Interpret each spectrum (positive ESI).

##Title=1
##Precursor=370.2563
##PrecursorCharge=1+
[370.2586,1000] (precursor)
[335.2189,587]
[317.2115,734] (C20H29O3+ (2 H2O + NH3 lost))
[299.2002,424] (C20H27O2+ (H9NO3 lost))
[289.2153,163] (C19H29O2+ (CH7NO3 lost))
[281.1919,143] (C20H25O+ (H11NO4 lost))
[273.1841,166] (C18H25O2+ (C2H11NO3 lost))
[233.1547,140]
[195.1013,173] (C11H15O3+)
[191.1400,168]
[177.0910,220] (C11H13O2+)
[161.0960,149] (C11H13O+)
[149.0969,220] (C10H13O+)
[131.0862,160] (C10H11+)
[123.0814,142] (C8H11O+)
[121.0654,189] (C8H9O+)
[119.0844,194]
[117.0696,179] (C9H9+)
[105.0711,165] (C8H9+)
[95.0864,195] (C7H11+)
[93.0700,214] (C7H9+)
[81.0718,140]
Annotation: Likely formula C20H32O5 ([M+NH4]+, ion C20H36NO5+). (p = 0.92). Observed at 0.5 min.
Structure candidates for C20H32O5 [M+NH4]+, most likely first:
Thromboxane A2, CCCCCC(O)C=CC1OC2CC(O2)C1CC=CCCCC(=O)O, p=0.47
levuglandin E2, CCCCCC(O)C=CC(C=O)C(CC=CCCCC(=O)O)C(C)=O, p=0.06
CCCCCC=CCC(O)C=CC1C(=O)CC(O)C1CCCC(=O)O, p=0.05
none of these, p=0.42

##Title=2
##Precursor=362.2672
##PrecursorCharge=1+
[327.2314,1000] (C22H31O2+ (H2O + NH3 lost))
[309.2180,188]
[213.1628,230]
[199.1461,234]
[185.1324,224] (C14H17+)
[183.1148,189]
[173.1312,191]
[171.1169,288] (C13H15+)
[169.1006,213] (C13H13+)
[161.1317,166] (C12H17+)
[159.1163,224] (C12H15+)
[157.1002,307]
[145.1005,294] (C11H13+)
[143.0841,327]
[141.0694,165] (C11H9+)
[133.1005,253] (C10H13+)
[131.0851,348] (C10H11+)
[129.0696,412] (C10H9+)
[119.0852,321] (C9H11+)
[117.0697,396] (C9H9+)
[105.0696,209] (C8H9+)
[91.0545,300] (C7H7+)
Annotation: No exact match. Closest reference: Iloprost, CC#CCC(C)C(O)C=CC1C(O)CC2CC(=CCCCC(=O)O)CC21 ([M+NH4]+ 378.2639), shifted by -15.9949 (-O). Likely C22H32O3, observed as [M+NH4]+. The link is tentative. Observed at 0.7 min.

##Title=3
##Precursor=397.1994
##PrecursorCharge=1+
[397.2011,1000] (precursor)
[263.1264,53] (C15H19O4+)
[133.0658,73] (C9H9O+)
[119.0855,830] (C9H11+)
Annotation: Composition C24H29O5+; not identified further. (p = 0.96). Observed at 0.7 min.
Structure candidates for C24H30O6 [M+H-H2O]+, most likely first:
Dimethyldibenzylidene sorbitol, Cc1ccc(C2OC3COC(c4ccc(C)c(C)c4)OC3C(C(O)CO)O2)cc1C, p=0.21
Cc1ccc(C)c(C2OC3COC(c4cc(C)ccc4C)OC3C(C(O)CO)O2)c1, p=0.07
none of these, p=0.72

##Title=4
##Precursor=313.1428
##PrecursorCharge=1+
[313.1432,347] (precursor)
[205.0867,272] (C12H13O3+)
[149.0229,1000] (C8H5O3+)
[91.0550,926] (C7H7+)
Annotation: Composition C19H21O4+; not identified further. Likely class: Benzene and substituted derivatives. (p = 1.00). Observed at 1.1 min.

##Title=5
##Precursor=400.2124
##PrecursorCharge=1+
[400.2135,455] (precursor)
[383.2764,46]
[383.1831,288]
[365.2996,59]
[347.3033,51]
[340.1834,64]
[337.1838,101]
[257.9703,62]
[249.1141,102] (C14H17O4+)
[233.1161,1000] (C14H17O3+)
[187.1119,616] (C13H15O+)
[169.0996,69]
[159.1176,341] (C12H15+)
[157.0992,86]
[133.0648,1000] (C9H9O+)
[119.0851,207] (C9H11+)
[88.1129,935]
[83.0524,76]
Annotation: Composition C23H30NO5+; not identified further. (p = 0.99). Observed at 1.1 min.

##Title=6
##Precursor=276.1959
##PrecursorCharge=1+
[276.1951,727] (precursor)
[258.1848,1000] (C17H24NO+ (H2O lost))
[243.1612,144] (C16H21NO+•)
[242.1527,212] (C16H20NO+ (CH6O lost))
[228.1390,46] (C15H18NO+ (C2H8O lost))
Annotation: Likely formula C17H25NO2 ([M+H]+, ion C17H26NO2+). (p = 0.92). Observed at 1.2 min.

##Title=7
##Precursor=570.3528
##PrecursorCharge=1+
[570.3533,1000] (precursor)
[568.5271,10]
[552.3423,101] (C30H51NO6P+ (H2O lost))
[184.0727,223] (C5H15NO4P+)
[124.9996,10] (C2H6O4P+)
[104.1071,47] (C5H14NO+)
Annotation: Lipid: LPC 22:5 (C30H52NO7P, [M+H]+). Observed at 1.4 min.

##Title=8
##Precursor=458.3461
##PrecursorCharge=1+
[458.3487,1000] (precursor)
[441.3194,933] (C25H45O6+ (NH3 lost))
[315.1792,624] (C16H27O6+)
[291.2325,97]
[247.2036,57]
[209.1153,54]
[165.0896,82]
[133.0852,78]
[121.0643,86] (C8H9O+)
[89.0599,43]
Annotation: Likely formula C25H44O6 ([M+NH4]+, ion C25H48NO6+). Likely class: Benzene and substituted derivatives. (p = 0.99). Observed at 1.5 min.
Structure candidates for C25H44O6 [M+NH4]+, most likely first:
CCCCCCC(C)(C)c1ccc(OCCOCCOCCOCCOCCO)cc1, p=0.50
CCCCCCCCCc1ccc(OCCOCCOCCOCCOCCO)cc1, p=0.06
CCC(C)CCC(CC)c1ccc(OCCOCCOCCOCCOCCO)cc1, p=0.04
CCCCCC(C)(CC)c1ccc(OCCOCCOCCOCCOCCO)cc1, p=0.04
none of these, p=0.36

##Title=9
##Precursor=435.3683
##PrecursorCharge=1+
[435.3658,714] (precursor)
[239.1500,1000] (C10H23O6+)
[133.0886,146]
Annotation: Likely formula C24H50O6 ([M+H]+, ion C24H51O6+). (p = 0.98). Observed at 2.6 min.
Structure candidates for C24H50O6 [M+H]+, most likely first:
CCCCCCCCCCCCCCOCCOCCOCCOCCOCCO, p=0.44
CCCCCCCCCCCCC(C)OCCOCCOCCOCCOCCO (in silico), p=0.05
none of these, p=0.51

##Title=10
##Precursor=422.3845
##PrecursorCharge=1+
[422.3830,303] (precursor)
[405.3573,652] (C23H49O5+ (NH3 lost))
[387.3274,81]
[319.2829,1000] (C18H39O4+)
[277.2392,54] (C15H33O4+)
[151.0965,196] (C6H15O4+)
[133.0846,83]
[89.0635,67]
Annotation: Likely formula C23H48O5 ([M+NH4]+, ion C23H52NO5+). (p = 0.96). Observed at 2.8 min.

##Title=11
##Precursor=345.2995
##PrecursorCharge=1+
[345.3010,251] (precursor)
[328.0853,71]
[327.2907,1000] (C20H39O3+ (H2O lost))
[271.2616,73]
[253.2513,251] (C17H33O+ (C3H8O3 lost))
[95.0867,54] (C7H11+)
[71.0867,50] (C5H11+)
[57.0718,54]
Annotation: Composition C20H41O4+; not identified further. Likely class: Glycerolipids. (p = 1.00). Observed at 3.2 min.

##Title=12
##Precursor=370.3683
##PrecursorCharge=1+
[370.3700,1000] (precursor)
[311.2941,915] (C20H39O2+ (C3H9N lost))
Annotation: Composition C23H48NO2+; not identified further. (p = 1.00). Observed at 3.3 min.

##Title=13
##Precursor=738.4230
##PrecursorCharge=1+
[721.4830,125]
[678.4442,364]
[678.3839,304]
[526.2316,53] (C27H28N9O3+)
[501.3333,104]
[416.3159,143]
[398.3039,47]
[398.2786,47]
[397.2898,279]
[365.3122,134] (C18H37N8+)
[356.2874,88]
[348.3326,261] (C17H42N5O2+)
[348.2756,44]
[347.2742,87]
[331.2438,212]
[235.1511,72]
[102.1290,1000] (C6H16N+)
Annotation: C41H53FN9O3+ fits the precursor and fragments; [M+H]+ of C41H52FN9O3. Structure not assigned. Observed at 3.5 min.

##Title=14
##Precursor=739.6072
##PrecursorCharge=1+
[739.6045,152] (precursor)
[698.2413,50]
[381.2957,1000] (C21H42NaO4+)
Annotation: Composition C42H84NaO8+; not identified further. (p = 0.94). Observed at 3.8 min.

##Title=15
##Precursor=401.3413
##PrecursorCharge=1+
[401.3416,1000] (precursor)
[384.3514,23]
[383.3295,222] (C27H43O+ (H2O lost))
[365.3208,71] (C27H41+ (2 H2O lost))
[355.3377,17] (C26H43+ (CH2O2 lost))
[341.0901,31]
[329.2846,21] (C23H37O+ (C4H8O lost))
[301.1461,19]
[296.9607,19]
[289.0671,102]
[247.2346,15]
[189.1283,16] (C13H17O+)
[185.1322,15] (C14H17+)
[175.1111,32] (C12H15O+)
[159.1183,16]
[157.1002,14]
[149.0226,14]
[147.1176,19] (C11H15+)
[145.1033,18]
[135.1169,15] (C10H15+)
[88.1138,17]
[59.0630,17]
Annotation: Composition C27H45O2+; not identified further. Likely class: Steroids and steroid derivatives. (p = 1.00). Observed at 4.2 min.
Structure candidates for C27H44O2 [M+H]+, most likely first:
alfacalcidol, C=C1C(=CC=C2CCCC3(C)C2CCC3C(C)CCCC(C)C)CC(O)CC1O, p=0.27
7-Dehydrocholesterol 5,6-oxide, CC(C)CCCC(C)C1CCC2C3=CC4OC45CC(O)CCC5(C)C3CCC21C, p=0.06
cholesta-5,7-dien-3beta,25-diol, CC(CCCC(C)(C)O)C1CCC2C3=CC=C4CC(O)CCC4(C)C3CCC21C, p=0.05
7-Oxocholesterol, CC(C)CCCC(C)C1CCC2C3C(=O)C=C4CC(O)CCC4(C)C3CCC12C, p=0.05
none of these, p=0.57

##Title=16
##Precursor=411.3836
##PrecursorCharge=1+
[411.3823,1000] (precursor)
[394.2254,39]
[393.3711,202] (C26H49O2+ (H2O lost))
[267.2703,63] (C18H35O+)
[150.0268,72]
[149.0230,92]
[127.1126,181] (C8H15O+)
[109.1018,719] (C8H13+)
[95.0861,30] (C7H11+)
[81.0731,43]
[74.0977,55]
[67.0562,85]
[57.0729,46]
Annotation: Composition C26H51O3+; not identified further. Likely class: Fatty Acyls. (p = 1.00). Observed at 4.6 min.

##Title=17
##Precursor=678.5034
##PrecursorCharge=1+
[678.5011,1000] (precursor)
[669.4359,13]
[661.4372,57]
[618.1865,28]
[618.1767,18]
[618.1581,25]
[617.1675,18]
[598.4795,18] (C31H69NO7P+ (C5H4O lost))
[383.3383,14]
[369.3610,19]
[367.3341,19] (C27H43+)
[184.0743,229] (C5H15NO4P+)
[177.1204,13]
Annotation: [M+H]+ of PC 28:0, C36H72NO8P (rule-based lipid annotation). Observed at 5.3 min.

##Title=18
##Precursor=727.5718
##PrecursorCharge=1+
[727.5715,1000] (precursor)
[709.5692,14] (C41H78N2O5P+ (H2O lost))
[668.4380,22]
[503.2877,14]
[184.0730,315] (C5H15NO4P+)
Annotation: SM 36:3;O2, C41H79N2O6P, [M+H]+; sphingomyelin by its class-specific fragments. Observed at 5.5 min.

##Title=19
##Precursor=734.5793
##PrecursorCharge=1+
[717.5322,80]
[716.5716,42] (C40H78NO9+ (H2O lost))
[572.5233,1000] (C34H70NO5+)
[554.5125,510] (C34H68NO4+)
[536.4973,75]
[384.3329,129]
[383.3306,224] (C27H43O+)
[369.3447,59]
[282.2781,54] (C18H36NO+)
[184.0745,92]
Annotation: Likely formula C40H79NO10 ([M+H]+, ion C40H80NO10+). (p = 0.97). Observed at 5.7 min.

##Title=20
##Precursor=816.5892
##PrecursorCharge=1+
[816.5836,1000] (precursor)
[809.5711,89]
[808.5753,193]
[807.5690,238]
[806.5655,94]
[799.5759,13]
[799.4980,15]
[798.6300,29]
[784.5828,62]
[781.5881,23]
[763.5777,19]
[758.5827,27] (C46H81NO5P+ (C2H2O2 lost))
[758.5573,24]
[757.4716,16]
[756.5402,12]
[633.4843,23]
[615.4886,12] (C39H68O3P+)
[369.3531,41] (C27H45+)
[185.0754,15]
[184.0730,162] (C5H15NO4P+)
Annotation: [M+H]+ of PC O-40:8, C48H82NO7P (rule-based lipid annotation). Observed at 6.1 min.

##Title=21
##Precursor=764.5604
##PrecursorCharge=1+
[764.5547,1000] (precursor)
[762.1088,7]
[747.5426,26]
[729.5643,10]
[729.5248,8] (C44H74O6P+ (H2O + NH3 lost))
[723.5976,10]
[711.5506,11]
[706.5577,11] (C42H77NO5P+ (C2H2O2 lost))
[705.5042,8]
[599.5014,8] (C39H67O4+)
[589.4772,11] (C37H66O3P+)
[579.5324,154] (C37H71O4+)
[575.4993,11]
[383.3325,13] (C27H43O+)
[369.3523,28] (C27H45+)
[184.0729,142] (C5H15NO4P+)
Annotation: Lipid: PC O-36:6 (C44H78NO7P, [M+H]+). Observed at 6.2 min.

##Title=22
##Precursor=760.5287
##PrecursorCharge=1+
[758.1325,158]
[186.0782,324]
[185.0764,571]
[184.0735,1000] (C5H15NO4P+)
[125.0001,62] (C2H6O4P+)
Annotation: Level 3: PC O-36:8 | C44H74NO7P | [M+H]+. Observed at 6.3 min.

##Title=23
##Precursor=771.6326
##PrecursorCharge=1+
[771.6211,1000]
[754.5568,50]
[736.5542,54]
[718.5522,25]
[686.5591,12]
[604.4788,19]
[403.2148,22]
[385.2043,19]
[384.3697,18]
[383.3671,12] (C28H47+)
[370.3544,271]
[369.3509,230] (C27H45+)
[368.3385,13]
[367.2016,12]
[349.2010,14]
[184.0730,155] (C5H15NO4P+)
Annotation: sphingomyelin; SM 39:2;O2; C44H87N2O6P; [M+H]+. Observed at 7.1 min.

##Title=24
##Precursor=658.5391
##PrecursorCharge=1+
[658.5394,1000] (precursor)
[641.5113,604] (C41H69O5+ (NH3 lost))
[623.5041,772] (C41H67O4+ (H2O + NH3 lost))
[369.3505,41] (C27H45+)
[361.2739,50] (C23H37O3+)
[359.2578,60] (C23H35O3+)
[339.2894,409] (C21H39O3+)
[337.2740,357] (C21H37O3+)
[287.2377,77] (C20H31O+)
[285.2215,74] (C20H29O+)
[269.2245,57]
[267.2112,38] (C20H27+)
[201.1622,37]
Annotation: Level 3: DG 38:6 | C41H68O5 | [M+NH4]+. Observed at 7.4 min.

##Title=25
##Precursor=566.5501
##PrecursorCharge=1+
[566.5483,228] (precursor)
[548.5388,1000] (C36H70NO2+ (H2O lost))
[530.5281,79] (C36H68NO+ (2 H2O lost))
[518.5277,51] (C35H68NO+ (CH4O2 lost))
[282.2827,107]
[278.2847,59]
[264.2680,545] (C18H34N+)
[252.2689,71] (C17H34N+)
Annotation: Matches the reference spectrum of Cer 18:1;O2/18:0: C36H71NO3, ion [M+H]+. Double-bond positions are not determined. Observed at 7.5 min.

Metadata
This injection: method: reversed phase LC-QTOF; run type: pooled QC
Title: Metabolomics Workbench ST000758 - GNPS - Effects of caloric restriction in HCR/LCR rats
